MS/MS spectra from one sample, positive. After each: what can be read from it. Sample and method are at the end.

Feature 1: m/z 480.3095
97.1021	3
107.0856	3
109.1008	2
121.1012	4	C9H13+
123.1177	3
135.1178	5	C10H15+
139.1124	2
150.0680	3
155.0101	2
168.0791	9	C5H15NO3P+
184.0746	5
216.0663	3
247.2453	2
308.2966	7	C20H38NO+ (C3H9O6P lost)
309.2945	2
339.2896	100	C21H39O3+ (C2H8NO4P lost)
340.2931	29
341.2988	3
462.2952	8	C23H45NO6P+ (H2O lost)
463.3022	6
480.3084	20	precursor
The ion is C23H47NO7P+. Class: Glycerophospholipids. RT 459 s.

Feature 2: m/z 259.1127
85.8647	5
103.0781	6
105.0333	40	C7H5O+ (C12H10 lost)
106.0370	7
114.0024	6
127.0400	7
141.0718	8
151.0102	5
152.0627	15
153.0712	22	C12H9+ (C7H6O lost)
154.0715	6
173.9168	5
175.1123	5
181.0654	71	C13H9O+ (C6H6 lost)
183.0725	8
183.0997	7
215.1321	5
221.2267	5
243.1818	6
257.1506	12
257.2457	6
259.1122	100	precursor
Likely formula C19H14O ([M+H]+, ion C19H15O+). Class: Benzene and substituted derivatives. RT 475 s.
Chance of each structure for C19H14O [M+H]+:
- O=C(c1ccccc1)c1ccc(-c2ccccc2)cc1 0.42
- O=C(c1ccccc1)c1ccc2c3c(cccc13)CC2 0.03
- other 0.55

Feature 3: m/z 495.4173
237.2205	7
245.1851	2
256.2745	3
259.2047	100
260.2087	14
261.1115	3
261.2127	3
273.2203	2
277.2141	11	C16H30NaO2+
426.7140	2
493.2795	5
The ion is C32H56NaO2+. RT 546 s.

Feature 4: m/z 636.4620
121.0293	8	C7H5O2+
137.0912	8
184.0736	100	C5H15NO4P+
185.0791	11
186.0822	8
195.0858	7
219.1741	14	C15H23O+
268.3197	9
273.1365	10
279.1812	9
333.1707	10
337.1645	8
364.2112	10
385.3033	12
394.2949	9
442.8453	8
510.3888	9	C26H57NO6P+ (C7H10O2 lost)
515.9053	9
533.6270	9
633.4556	35
634.4509	23
636.4556	48	precursor
Fragments are those of a phosphatidylcholine. Mass fits PC 25:0, C33H66NO8P, as [M+H]+. RT 551 s.

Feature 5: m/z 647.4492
184.0710	5
223.0955	3
325.2749	2
333.1673	8	C17H26NaO5+
335.1775	2
335.2197	100
335.2961	4	C22H39O2+
336.2227	25
337.1078	14
337.2328	5	C18H34NaO4+
339.2527	3
593.3058	2
645.4561	2
647.4563	3	precursor
The ion is C36H64NaO8+. RT 563 s.

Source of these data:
Source: Tunicata
MS platform: Bruker Maxis qTOF
Preparation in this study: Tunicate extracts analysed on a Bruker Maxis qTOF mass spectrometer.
Sample metadata: method: Bruker Maxis qTOF; material: tunicate extract; setting: South Africa marine collection
Project: South African Tunicate Collection
Tags: Tunicates
